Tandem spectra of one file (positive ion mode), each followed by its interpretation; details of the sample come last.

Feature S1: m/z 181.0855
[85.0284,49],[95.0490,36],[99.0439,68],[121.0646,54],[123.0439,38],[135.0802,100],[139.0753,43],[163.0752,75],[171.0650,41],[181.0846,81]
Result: Formula only (level 4): ion C10H13O3+; adduct uncertain. It comes off at 40 s.
Peak assignments: 85.0284: C4H5O2+ (C6H8O lost); 95.0490: C6H7O+ (C4H6O2 lost); 99.0439: C5H7O2+ (C5H6O lost); 121.0646: C8H9O+ (C2H4O2 lost); 123.0439: C7H7O2+ (C3H6O lost); 135.0802: C9H11O+ (CH2O2 lost); 139.0753: C8H11O2+ (C2H2O lost); 163.0752: C10H11O2+ (H2O lost); 181.0846: C10H13O3+ (precursor)

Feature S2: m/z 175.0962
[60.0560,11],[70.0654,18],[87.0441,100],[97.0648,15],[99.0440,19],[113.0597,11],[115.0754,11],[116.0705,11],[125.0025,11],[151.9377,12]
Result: C8H15O4+ fits the precursor and fragments; [M+H]+ of C8H14O4. Structure not assigned. It comes off at 35 s.
Peak assignments: 87.0441: C4H7O2+ (C4H8O2 lost); 97.0648: C6H9O+ (C2H6O3 lost); 99.0440: C5H7O2+ (C3H8O2 lost); 113.0597: C6H9O2+ (C2H6O2 lost); 115.0754: C6H11O2+ (C2H4O2 lost)

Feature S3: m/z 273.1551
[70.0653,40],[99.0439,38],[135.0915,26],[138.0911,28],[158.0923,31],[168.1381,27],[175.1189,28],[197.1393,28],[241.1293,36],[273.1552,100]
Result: C11H21N4O4+; most likely C11H20N4O4 as [M+H]+. No structure assigned. Likely class: Carboxylic acids and derivatives. (p = 0.93). It comes off at 23 s.
Peak assignments: 70.0653: C4H8N+; 99.0439: C5H7O2+; 135.0915: C8H11N2+; 138.0911: C8H12NO+; 158.0923: C6H12N3O2+; 168.1381: C10H18NO+; 175.1189: C6H15N4O2+ (C5H6O2 lost); 197.1393: C9H17N4O+ (C2H4O3 lost); 241.1293: C10H17N4O3+ (CH4O lost); 273.1552: C11H21N4O4+ (precursor)
Structure candidates for C11H20N4O4 [M+H]+, most likely first: CC(=O)CCC(=O)NC(CCCNC(=N)N)C(=O)O (in silico): 0.12; not listed: 0.88

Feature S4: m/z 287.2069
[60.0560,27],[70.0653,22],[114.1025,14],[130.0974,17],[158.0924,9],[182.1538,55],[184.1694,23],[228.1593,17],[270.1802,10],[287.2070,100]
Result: C13H27N4O3+; most likely C13H26N4O3 as [M+H]+. No structure assigned. Likely class: Carboxylic acids and derivatives. (p = 0.99). It comes off at 61 s.
Peak assignments: 70.0653: C4H8N+; 114.1025: C5H12N3+; 130.0974: C5H12N3O+; 158.0924: C6H12N3O2+; 182.1538: C11H20NO+; 184.1694: C11H22NO+; 228.1593: C12H22NO3+ (CH5N3 lost); 270.1802: C13H24N3O3+ (NH3 lost); 287.2070: C13H27N4O3+ (precursor)

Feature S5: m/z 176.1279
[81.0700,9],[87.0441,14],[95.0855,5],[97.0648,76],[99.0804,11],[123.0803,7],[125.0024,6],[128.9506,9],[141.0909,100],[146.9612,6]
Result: C8H18NO3+; most likely C8H14O3 as [M+NH4]+. No structure assigned. (p = 0.96). It comes off at 61 s.
Peak assignments: 81.0700: C6H9+ (C2H9NO3 lost); 87.0441: C4H7O2+ (C4H11NO lost); 95.0855: C7H11+ (CH7NO3 lost); 97.0648: C6H9O+ (C2H9NO2 lost); 99.0804: C6H11O+ (C2H7NO2 lost); 123.0803: C8H11O+ (2 H2O + NH3 lost); 141.0909: C8H13O2+ (H2O + NH3 lost)
Structure candidates for C8H14O3 [M+NH4]+, most likely first: 5-ethyl-5-[(1R)-1-hydroxyethyl]oxolan-2-one, CCC1(C(C)O)CCC(=O)O1: 0.05; 4-ethyl-5-oxohexanoic acid, CCC(CCC(=O)O)C(C)=O: 0.05; 6-(1-hydroxyethyl)-5-methyloxan-2-one, CC(O)C1OC(=O)CCC1C: 0.04; not listed: 0.86

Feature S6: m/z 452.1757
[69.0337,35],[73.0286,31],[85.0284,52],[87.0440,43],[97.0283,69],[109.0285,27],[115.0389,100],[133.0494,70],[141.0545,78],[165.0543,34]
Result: C18H30NO12+; most likely C18H26O12 as [M+NH4]+. No structure assigned. (p = 0.95). It comes off at 31 s.
Peak assignments: 69.0337: C4H5O+; 73.0286: C3H5O2+; 85.0284: C4H5O2+; 87.0440: C4H7O2+; 97.0283: C5H5O2+; 109.0285: C6H5O2+; 115.0389: C5H7O3+; 133.0494: C5H9O4+; 141.0545: C7H9O3+; 165.0543: C9H9O3+

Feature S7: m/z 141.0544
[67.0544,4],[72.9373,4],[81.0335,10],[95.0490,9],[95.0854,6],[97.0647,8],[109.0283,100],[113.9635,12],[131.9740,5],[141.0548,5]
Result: C7H9O3+; most likely C7H8O3 as [M+H]+. No structure assigned. (p = 0.98). It comes off at 25 s.
Peak assignments: 81.0335: C5H5O+ (C2H4O2 lost); 95.0490: C6H7O+ (CH2O2 lost); 97.0647: C6H9O+ (CO2 lost); 109.0283: C6H5O2+ (CH4O lost); 141.0548: C7H9O3+ (precursor)
Structure candidates for C7H8O3 [M+H]+, most likely first: 2-Methoxyhydroquinone, COc1cc(O)ccc1O: 0.14; 3-Methoxycatechol, COc1cccc(O)c1O: 0.05; 4-methoxybenzene-1,3-diol, COc1ccc(O)cc1O: 0.05; 2-methoxyresorcinol, COc1c(O)cccc1O: 0.04; methyl (2E,4E)-6-oxohexa-2,4-dienoate, COC(=O)C=CC=CC=O: 0.04; not listed: 0.68

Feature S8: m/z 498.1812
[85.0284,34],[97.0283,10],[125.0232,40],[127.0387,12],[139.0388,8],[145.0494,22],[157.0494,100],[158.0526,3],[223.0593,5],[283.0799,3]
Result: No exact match. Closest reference: Orcinol gentiobioside, Cc1cc(O)cc(OC2OC(COC3OC(CO)C(O)C(O)C3O)C(O)C(O)C2O)c1 ([M+NH4]+ 466.1919), shifted by +31.9898 (+O2). So [M+NH4]+ of C19H28O14. Suggests two more oxygens. The scaffold is a hypothesis. It comes off at 25 s.
Peak assignments: 85.0284: C4H5O2+; 97.0283: C5H5O2+; 127.0387: C6H7O3+; 139.0388: C7H7O3+; 145.0494: C6H9O4+; 157.0494: C7H9O4+; 223.0593: C11H11O5+

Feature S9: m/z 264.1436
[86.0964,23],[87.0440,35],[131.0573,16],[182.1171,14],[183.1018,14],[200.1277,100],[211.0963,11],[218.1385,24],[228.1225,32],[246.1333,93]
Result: C11H22NO6+; most likely C11H21NO6 as [M+H]+. No structure assigned. Likely class: Carboxylic acids and derivatives. (p = 0.92). It comes off at 25 s.
Peak assignments: 86.0964: C5H12N+; 87.0440: C4H7O2+; 182.1171: C10H16NO2+ (CH6O4 lost); 183.1018: C10H15O3+ (CH7NO3 lost); 200.1277: C10H18NO3+ (CH2O2 + H2O lost); 211.0963: C11H15O4+ (2 H2O + NH3 lost); 218.1385: C10H20NO4+ (CH2O2 lost); 228.1225: C11H18NO4+ (2 H2O lost); 246.1333: C11H20NO5+ (H2O lost)
Structure candidates for C11H21NO6 [M+H]+, most likely first: CC(C)CC(NCC(=O)C(O)C(O)CO)C(=O)O: 0.19; CC(C)CC(NCC1(O)OCC(O)C1O)C(=O)O (in silico): 0.06; not listed: 0.75

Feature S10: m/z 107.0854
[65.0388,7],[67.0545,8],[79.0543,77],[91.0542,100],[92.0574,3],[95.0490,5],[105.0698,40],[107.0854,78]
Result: Composition C8H11+; not identified further. (p = 1.00). It comes off at 54 s.
Peak assignments: 65.0388: C5H5+ (C3H6 lost); 67.0545: C5H7+ (C3H4 lost); 79.0543: C6H7+ (C2H4 lost); 91.0542: C7H7+ (CH4 lost); 107.0854: C8H11+ (precursor)

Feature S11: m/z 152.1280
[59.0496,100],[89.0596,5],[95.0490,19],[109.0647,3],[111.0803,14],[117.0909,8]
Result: C6H18NO3+; most likely C6H14O3 as [M+NH4]+. No structure assigned. Likely class: Organooxygen compounds. (p = 0.99). It comes off at 38 s.
Peak assignments: 59.0496: C3H7O+ (C3H11NO2 lost); 89.0596: C4H9O2+ (C2H9NO lost); 117.0909: C6H13O2+ (H2O + NH3 lost)

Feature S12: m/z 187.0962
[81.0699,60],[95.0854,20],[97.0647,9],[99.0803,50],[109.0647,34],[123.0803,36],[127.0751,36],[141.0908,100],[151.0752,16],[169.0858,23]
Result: C9H15O4+; most likely C9H14O4 as [M+H]+. No structure assigned. (p = 0.95). It comes off at 49 s.
Peak assignments: 81.0699: C6H9+; 95.0854: C7H11+ (C2H4O4 lost); 97.0647: C6H9O+ (C3H6O3 lost); 99.0803: C6H11O+ (C3H4O3 lost); 109.0647: C7H9O+ (C2H6O3 lost); 123.0803: C8H11O+ (CH2O2 + H2O lost); 127.0751: C7H11O2+ (C2H4O2 lost); 141.0908: C8H13O2+ (CH2O2 lost); 151.0752: C9H11O2+ (2 H2O lost); 169.0858: C9H13O3+ (H2O lost)

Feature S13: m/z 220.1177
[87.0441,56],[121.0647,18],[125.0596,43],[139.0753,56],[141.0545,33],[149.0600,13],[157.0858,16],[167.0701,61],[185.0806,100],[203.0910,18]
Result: Composition C9H18NO5+; not identified further. (p = 1.00). It comes off at 46 s.
Peak assignments: 87.0441: C4H7O2+; 121.0647: C8H9O+ (CH9NO4 lost); 125.0596: C7H9O2+ (C2H9NO3 lost); 139.0753: C8H11O2+ (CH7NO3 lost); 141.0545: C7H9O3+ (C2H9NO2 lost); 149.0600: C9H9O2+ (H9NO3 lost); 157.0858: C8H13O3+ (CH5NO2 lost); 167.0701: C9H11O3+ (2 H2O + NH3 lost); 185.0806: C9H13O4+ (H2O + NH3 lost); 203.0910: C9H15O5+ (NH3 lost)

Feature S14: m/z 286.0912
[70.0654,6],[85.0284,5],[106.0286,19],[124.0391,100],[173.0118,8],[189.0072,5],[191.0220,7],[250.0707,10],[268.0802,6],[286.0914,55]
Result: Composition C12H16NO7+; not identified further. (p = 1.00). It comes off at 27 s.
Peak assignments: 70.0654: C4H8N+; 85.0284: C4H5O2+; 106.0286: C6H4NO+; 124.0391: C6H6NO2+; 250.0707: C12H12NO5+ (2 H2O lost); 286.0914: C12H16NO7+ (precursor)
Structure candidates, most likely first: Buchananine, O=C(OCC1OC(O)C(O)C(O)C1O)c1cccnc1 as [M+H]+: 0.25; O=CC(O)C(O)C(O)C(O)COC(=O)c1ccncc1 as [M+H]+: 0.06; O=CC(O)C(O)C(O)C(O)COC(=O)c1cccnc1 as [M+H]+: 0.05; N-Glucosylnicotinate, O=C(O)c1ccc[n+](C2OC(CO)C(O)C(O)C2O)c1 as [M]+: 0.03; not listed: 0.61

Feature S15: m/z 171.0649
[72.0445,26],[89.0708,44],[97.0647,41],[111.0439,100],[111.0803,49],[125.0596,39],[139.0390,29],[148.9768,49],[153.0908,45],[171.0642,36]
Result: C8H11O4+; most likely C8H10O4 as [M+H]+. No structure assigned. (p = 0.96). It comes off at 47 s.
Peak assignments: 97.0647: C6H9O+ (C2H2O3 lost); 111.0439: C6H7O2+ (C2H4O2 lost); 125.0596: C7H9O2+ (CH2O2 lost); 139.0390: C7H7O3+ (CH4O lost); 171.0642: C8H11O4+ (precursor)

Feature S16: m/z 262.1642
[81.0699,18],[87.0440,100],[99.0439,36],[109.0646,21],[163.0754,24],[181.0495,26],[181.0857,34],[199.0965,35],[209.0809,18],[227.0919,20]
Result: C12H24NO5+; most likely C12H20O5 as [M+NH4]+. No structure assigned. (p = 0.94). It comes off at 32 s.
Peak assignments: 81.0699: C6H9+; 87.0440: C4H7O2+; 99.0439: C5H7O2+; 109.0646: C7H9O+; 163.0754: C10H11O2+ (C2H13NO3 lost); 181.0857: C10H13O3+ (C2H11NO2 lost); 199.0965: C10H15O4+ (C2H9NO lost)

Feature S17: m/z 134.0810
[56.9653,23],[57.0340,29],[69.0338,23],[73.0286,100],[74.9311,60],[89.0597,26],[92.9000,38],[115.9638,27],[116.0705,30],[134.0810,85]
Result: Composition C5H12NO3+; not identified further. (p = 0.93). It comes off at 12 s.
Peak assignments: 57.0340: C3H5O+ (C2H7NO2 lost); 69.0338: C4H5O+ (CH7NO2 lost); 73.0286: C3H5O2+ (C2H7NO lost); 89.0597: C4H9O2+ (CH3NO lost); 116.0705: C5H10NO2+ (H2O lost); 134.0810: C5H12NO3+ (precursor)

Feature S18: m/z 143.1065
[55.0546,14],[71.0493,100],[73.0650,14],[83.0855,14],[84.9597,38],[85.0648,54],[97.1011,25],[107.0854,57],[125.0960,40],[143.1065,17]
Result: Composition C8H15O2+; not identified further. (p = 1.00). It comes off at 60 s.
Peak assignments: 55.0546: C4H7+ (C4H8O2 lost); 71.0493: C4H7O+ (C4H8O lost); 73.0650: C4H9O+ (C4H6O lost); 83.0855: C6H11+ (C2H4O2 lost); 85.0648: C5H9O+ (C3H6O lost); 97.1011: C7H13+ (CH2O2 lost); 107.0854: C8H11+ (2 H2O lost); 125.0960: C8H13O+ (H2O lost); 143.1065: C8H15O2+ (precursor)

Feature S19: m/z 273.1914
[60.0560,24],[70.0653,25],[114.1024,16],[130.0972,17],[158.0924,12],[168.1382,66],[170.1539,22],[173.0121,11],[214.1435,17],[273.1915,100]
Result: C12H25N4O3+; most likely C12H24N4O3 as [M+H]+. No structure assigned. Likely class: Carboxylic acids and derivatives. (p = 0.94). It comes off at 30 s.
Peak assignments: 70.0653: C4H8N+; 114.1024: C5H12N3+; 130.0972: C5H12N3O+; 158.0924: C6H12N3O2+; 168.1382: C10H18NO+; 170.1539: C10H20NO+; 214.1435: C11H20NO3+ (CH5N3 lost); 273.1915: C12H25N4O3+ (precursor)

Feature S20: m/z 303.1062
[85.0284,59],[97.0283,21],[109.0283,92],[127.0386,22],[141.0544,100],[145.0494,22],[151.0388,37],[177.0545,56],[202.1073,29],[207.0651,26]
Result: C13H19O8+; most likely C13H18O8 as [M+H]+. No structure assigned. (p = 0.91). It comes off at 29 s.
Peak assignments: 85.0284: C4H5O2+; 97.0283: C5H5O2+; 109.0283: C6H5O2+; 127.0386: C6H7O3+; 141.0544: C7H9O3+; 145.0494: C6H9O4+; 151.0388: C8H7O3+; 177.0545: C10H9O3+; 207.0651: C11H11O4+ (C2H8O4 lost)
Structure candidates for C13H18O8 [M+H]+, most likely first: Tachioside, COc1cc(OC2OC(CO)C(O)C(O)C2O)ccc1O: 0.19; not listed: 0.81

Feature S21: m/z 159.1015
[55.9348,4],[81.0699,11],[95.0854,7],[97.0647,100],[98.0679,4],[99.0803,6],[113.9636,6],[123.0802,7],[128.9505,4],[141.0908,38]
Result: C8H15O3+; most likely C8H14O3 as [M+H]+. No structure assigned. (p = 0.94). It comes off at 60 s.
Peak assignments: 81.0699: C6H9+ (C2H6O3 lost); 95.0854: C7H11+ (CH2O2 + H2O lost); 97.0647: C6H9O+ (C2H6O2 lost); 99.0803: C6H11O+ (C2H4O2 lost); 123.0802: C8H11O+ (2 H2O lost); 141.0908: C8H13O2+ (H2O lost)

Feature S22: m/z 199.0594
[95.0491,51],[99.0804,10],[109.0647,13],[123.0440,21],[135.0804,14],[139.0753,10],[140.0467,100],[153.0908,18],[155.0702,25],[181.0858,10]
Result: Composition C9H11O5+; not identified further. Likely class: Benzene and substituted derivatives. (p = 1.00). It comes off at 55 s.
Peak assignments: 95.0491: C6H7O+; 99.0804: C6H11O+ (C3O4 lost); 109.0647: C7H9O+ (C2H2O4 lost); 123.0440: C7H7O2+ (C2H4O3 lost); 140.0467: C7H8O3+•; 155.0702: C8H11O3+ (CO2 lost)

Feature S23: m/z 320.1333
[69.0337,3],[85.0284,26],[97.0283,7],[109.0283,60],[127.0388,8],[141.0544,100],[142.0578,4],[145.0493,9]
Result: Composition C13H22NO8+; not identified further. Likely class: Organooxygen compounds. (p = 1.00). It comes off at 25 s.
Peak assignments: 85.0284: C4H5O2+; 97.0283: C5H5O2+; 109.0283: C6H5O2+; 127.0388: C6H7O3+; 141.0544: C7H9O3+; 145.0493: C6H9O4+

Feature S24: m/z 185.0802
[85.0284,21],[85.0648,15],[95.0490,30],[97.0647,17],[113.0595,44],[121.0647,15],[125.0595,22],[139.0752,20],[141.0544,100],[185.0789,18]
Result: Composition C9H13O4+; not identified further. (p = 0.99). It comes off at 27 s.
Peak assignments: 85.0284: C4H5O2+; 85.0648: C5H9O+; 95.0490: C6H7O+ (C3H6O3 lost); 97.0647: C6H9O+ (C3H4O3 lost); 113.0595: C6H9O2+ (C3H4O2 lost); 121.0647: C8H9O+ (CH2O2 + H2O lost); 125.0595: C7H9O2+ (C2H4O2 lost); 139.0752: C8H11O2+ (CH2O2 lost); 141.0544: C7H9O3+ (C2H4O lost); 185.0789: C9H13O4+ (precursor)

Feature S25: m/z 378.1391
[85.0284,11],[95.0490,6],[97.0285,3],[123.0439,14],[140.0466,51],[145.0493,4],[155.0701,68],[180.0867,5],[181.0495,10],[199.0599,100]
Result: [M+NH4]+ of C15H20O10: Glucosyringic acid, COc1cc(C(=O)O)cc(OC)c1OC1OC(CO)C(O)C(O)C1O, or an isomer much like it. Likely class: Tannins. (p = 0.94). It comes off at 50 s.
Peak assignments: 85.0284: C4H5O2+; 95.0490: C6H7O+; 123.0439: C7H7O2+; 140.0466: C7H8O3+•; 155.0701: C8H11O3+; 180.0867: C6H14NO5+; 181.0495: C9H9O4+; 199.0599: C9H11O5+
Structure candidates for C15H20O10 [M+NH4]+, most likely first: Glucosyringic acid, COc1cc(C(=O)O)cc(OC)c1OC1OC(CO)C(O)C(O)C1O: 0.40; Benzoic acid + 1O, 2MeO, O-Hex, COc1cc(C(=O)OC2OC(CO)C(O)C(O)C2O)cc(OC)c1O: 0.12; not listed: 0.48

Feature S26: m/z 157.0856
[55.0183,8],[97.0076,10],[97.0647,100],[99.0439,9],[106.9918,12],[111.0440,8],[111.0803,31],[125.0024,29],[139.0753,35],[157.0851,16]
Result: Composition C8H13O3+; not identified further. (p = 1.00). It comes off at 47 s.
Peak assignments: 55.0183: C3H3O+; 97.0647: C6H9O+ (C2H4O2 lost); 99.0439: C5H7O2+ (C3H6O lost); 111.0440: C6H7O2+ (C2H6O lost); 111.0803: C7H11O+ (CH2O2 lost); 139.0753: C8H11O2+ (H2O lost); 157.0851: C8H13O3+ (precursor)

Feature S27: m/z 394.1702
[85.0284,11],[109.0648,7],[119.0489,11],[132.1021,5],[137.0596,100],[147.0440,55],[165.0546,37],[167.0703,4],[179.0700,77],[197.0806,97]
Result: C16H28NO10+; most likely C16H24O10 as [M+NH4]+. No structure assigned. (p = 0.99). It comes off at 22 s.
Peak assignments: 85.0284: C4H5O2+; 109.0648: C7H9O+; 119.0489: C8H7O+; 137.0596: C8H9O2+; 147.0440: C9H7O2+; 165.0546: C9H9O3+; 167.0703: C9H11O3+; 179.0700: C10H11O3+; 197.0806: C10H13O4+
Structure candidates for C16H24O10 [M+NH4]+, most likely first: Guaiacylglycerol 2-glucoside, COc1cc(C(O)C(CO)OC2OC(CO)C(O)C(O)C2O)ccc1O: 0.06; COc1cc(C(O)C(O)CO)ccc1OC1OC(CO)C(O)C(O)C1O: 0.06; not listed: 0.88

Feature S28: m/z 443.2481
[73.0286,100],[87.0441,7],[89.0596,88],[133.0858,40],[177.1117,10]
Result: C19H39O11+; most likely C19H38O11 as [M+H]+. No structure assigned. (p = 0.76). It comes off at 3 s.
Peak assignments: 73.0286: C3H5O2+; 87.0441: C4H7O2+; 89.0596: C4H9O2+; 133.0858: C6H13O3+; 177.1117: C8H17O4+
Structure candidates for C19H38O11 [M+H]+, most likely first: O=COCCOCCOCCOCCOCCOCCOCCOCCOCCO (in silico): 0.17; O=C(O)CCOCCOCCOCCOCCOCCOCCOCCOCCO: 0.05; not listed: 0.78

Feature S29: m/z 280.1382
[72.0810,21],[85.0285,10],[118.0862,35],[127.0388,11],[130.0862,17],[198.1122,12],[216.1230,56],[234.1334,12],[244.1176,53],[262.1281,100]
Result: C11H22NO7+; most likely C11H21NO7 as [M+H]+. No structure assigned. Likely class: Carboxylic acids and derivatives. (p = 0.98). It comes off at 21 s.
Peak assignments: 72.0810: C4H10N+; 85.0285: C4H5O2+; 118.0862: C5H12NO2+; 127.0388: C6H7O3+; 130.0862: C6H12NO2+; 198.1122: C10H16NO3+ (CH6O4 lost); 216.1230: C10H18NO4+ (CH2O2 + H2O lost); 234.1334: C10H20NO5+ (CH2O2 lost); 244.1176: C11H18NO5+ (2 H2O lost); 262.1281: C11H20NO6+ (H2O lost)
Structure candidates for C11H21NO7 [M+H]+, most likely first: N-(1-Deoxy-1-fructosyl)valine, CC(C)C(NCC1(O)OC(CO)C(O)C1O)C(=O)O: 0.15; CC(C)C(NCC(=O)C(O)C(O)C(O)CO)C(=O)O: 0.08; N-(1-deoxy-fructopyranos-1-yl)-valine betaine, CC(C)C(NCC1(O)OCC(O)C(O)C1O)C(=O)O: 0.07; not listed: 0.70

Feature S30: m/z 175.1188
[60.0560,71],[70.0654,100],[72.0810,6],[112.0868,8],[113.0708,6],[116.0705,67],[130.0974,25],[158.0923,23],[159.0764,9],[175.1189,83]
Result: [M+H]+, C6H14N4O2, N=C(N)NCCCC(N)C(=O)O, Arginine [level 2]. Class: Organic acids and derivatives > Carboxylic acids and derivatives. It comes off at 15 s.
Peak assignments: 70.0654: C4H8N+; 72.0810: C4H10N+; 112.0868: C5H10N3+ (CH5NO2 lost); 113.0708: C5H9N2O+ (CH6N2O lost); 116.0705: C5H10NO2+ (piece *CCCC(N)C(=O)O); 130.0974: C5H12N3O+ (CH3NO lost); 158.0923: C6H12N3O2+ (NH3 lost); 175.1189: C6H15N4O2+ (precursor)

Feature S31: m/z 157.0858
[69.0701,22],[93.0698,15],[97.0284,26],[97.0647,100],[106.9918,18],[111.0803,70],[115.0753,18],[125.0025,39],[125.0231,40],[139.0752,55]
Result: Composition C8H13O3+; not identified further. (p = 1.00). It comes off at 26 s.
Peak assignments: 69.0701: C5H9+ (C3H4O3 lost); 93.0698: C7H9+ (CH2O2 + H2O lost); 97.0284: C5H5O2+ (C3H8O lost); 97.0647: C6H9O+ (C2H4O2 lost); 111.0803: C7H11O+ (CH2O2 lost); 115.0753: C6H11O2+ (C2H2O lost); 139.0752: C8H11O2+ (H2O lost)

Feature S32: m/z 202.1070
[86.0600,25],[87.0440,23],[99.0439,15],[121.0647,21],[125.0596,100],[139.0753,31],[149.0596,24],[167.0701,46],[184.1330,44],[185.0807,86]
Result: Composition C9H16NO4+; not identified further. (p = 0.99). It comes off at 51 s.
Peak assignments: 87.0440: C4H7O2+; 99.0439: C5H7O2+; 121.0647: C8H9O+ (CH7NO3 lost); 125.0596: C7H9O2+ (C2H7NO2 lost); 139.0753: C8H11O2+ (CH5NO2 lost); 149.0596: C9H9O2+ (2 H2O + NH3 lost); 167.0701: C9H11O3+ (H2O + NH3 lost); 185.0807: C9H13O4+ (NH3 lost)

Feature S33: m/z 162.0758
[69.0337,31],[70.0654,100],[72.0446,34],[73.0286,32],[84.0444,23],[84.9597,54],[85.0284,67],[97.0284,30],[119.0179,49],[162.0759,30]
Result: Composition C6H12NO4+; not identified further. (p = 1.00). It comes off at 15 s.
Peak assignments: 69.0337: C4H5O+ (C2H7NO3 lost); 70.0654: C4H8N+ (C2H4O4 lost); 72.0446: C3H6NO+ (C3H6O3 lost); 73.0286: C3H5O2+ (C3H7NO2 lost); 84.0444: C4H6NO+ (C2H6O3 lost); 85.0284: C4H5O2+ (C2H7NO2 lost); 97.0284: C5H5O2+ (CH7NO2 lost); 162.0759: C6H12NO4+ (precursor)
Structure candidates for C6H13NO5 [M+H-H2O]+, most likely first: 3-amino-3-deoxy-glucopyranose, NC1C(O)C(O)OC(CO)C1O: 0.14; 2-amino-6-(hydroxymethyl)oxane-3,4,5-triol, NC1OC(CO)C(O)C(O)C1O: 0.08; 4-deoxy-4-amino-beta-glucose, NC1C(CO)OC(O)C(O)C1O: 0.03; Glucosamine, NC1C(O)OC(CO)C(O)C1O: 0.03; not listed: 0.72

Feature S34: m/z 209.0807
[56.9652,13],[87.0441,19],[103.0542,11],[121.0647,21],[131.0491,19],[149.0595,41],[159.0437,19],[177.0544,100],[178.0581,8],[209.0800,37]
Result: Composition C11H13O4+; not identified further. (p = 1.00). It comes off at 25 s.
Peak assignments: 87.0441: C4H7O2+; 103.0542: C8H7+; 121.0647: C8H9O+ (C3H4O3 lost); 131.0491: C9H7O+ (C2H6O3 lost); 149.0595: C9H9O2+ (C2H4O2 lost); 159.0437: C10H7O2+ (CH6O2 lost); 177.0544: C10H9O3+ (CH4O lost); 209.0800: C11H13O4+ (precursor)

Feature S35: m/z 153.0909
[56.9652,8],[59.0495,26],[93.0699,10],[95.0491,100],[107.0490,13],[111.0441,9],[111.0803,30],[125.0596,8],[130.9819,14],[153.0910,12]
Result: Composition C9H13O2+; not identified further. (p = 1.00). It comes off at 33 s.
Peak assignments: 59.0495: C3H7O+ (C6H6O lost); 93.0699: C7H9+ (C2H4O2 lost); 95.0491: C6H7O+ (C3H6O lost); 107.0490: C7H7O+ (C2H6O lost); 111.0441: C6H7O2+ (C3H6 lost); 111.0803: C7H11O+ (C2H2O lost); 125.0596: C7H9O2+ (C2H4 lost); 153.0910: C9H13O2+ (precursor)

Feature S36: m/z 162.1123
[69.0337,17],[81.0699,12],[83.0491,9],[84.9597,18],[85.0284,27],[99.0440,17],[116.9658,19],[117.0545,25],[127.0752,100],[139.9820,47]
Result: C7H16NO3+; most likely C7H12O3 as [M+NH4]+. No structure assigned. (p = 0.90). It comes off at 34 s.
Peak assignments: 69.0337: C4H5O+ (C3H11NO2 lost); 81.0699: C6H9+ (CH7NO3 lost); 83.0491: C5H7O+ (C2H9NO2 lost); 85.0284: C4H5O2+ (C3H11NO lost); 99.0440: C5H7O2+ (C2H9NO lost); 117.0545: C5H9O3+ (C2H7N lost); 127.0752: C7H11O2+ (H2O + NH3 lost)

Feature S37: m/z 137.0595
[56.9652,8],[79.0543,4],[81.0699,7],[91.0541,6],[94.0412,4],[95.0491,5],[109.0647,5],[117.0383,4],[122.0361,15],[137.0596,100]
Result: Composition C8H9O2+; not identified further. (p = 0.99). It comes off at 35 s.
Peak assignments: 79.0543: C6H7+ (C2H2O2 lost); 81.0699: C6H9+ (C2O2 lost); 91.0541: C7H7+ (CH2O2 lost); 94.0412: C6H6O+•; 95.0491: C6H7O+ (C2H2O lost); 109.0647: C7H9O+ (CO lost); 122.0361: C7H6O2+•; 137.0596: C8H9O2+ (precursor)

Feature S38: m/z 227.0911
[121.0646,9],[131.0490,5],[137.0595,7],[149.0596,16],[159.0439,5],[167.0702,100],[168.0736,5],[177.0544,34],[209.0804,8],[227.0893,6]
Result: C11H15O5+; most likely C11H14O5 as [M+H]+. No structure assigned. (p = 0.99). It comes off at 25 s.
Peak assignments: 121.0646: C8H9O+; 131.0490: C9H7O+ (C2H8O4 lost); 137.0595: C8H9O2+ (C3H6O3 lost); 149.0596: C9H9O2+ (C2H6O3 lost); 159.0439: C10H7O2+ (CH8O3 lost); 167.0702: C9H11O3+ (C2H4O2 lost); 177.0544: C10H9O3+ (CH6O2 lost); 209.0804: C11H13O4+ (H2O lost); 227.0893: C11H15O5+ (precursor)

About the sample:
Source given for the study: environmental samples
MS platform: Q Exactive
Preparation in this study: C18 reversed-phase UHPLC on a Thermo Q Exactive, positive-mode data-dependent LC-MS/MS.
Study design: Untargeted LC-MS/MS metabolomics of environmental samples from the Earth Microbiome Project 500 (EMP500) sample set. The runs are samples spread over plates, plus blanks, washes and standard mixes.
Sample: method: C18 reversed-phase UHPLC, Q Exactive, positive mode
Study: EMP 500 Metabolomics
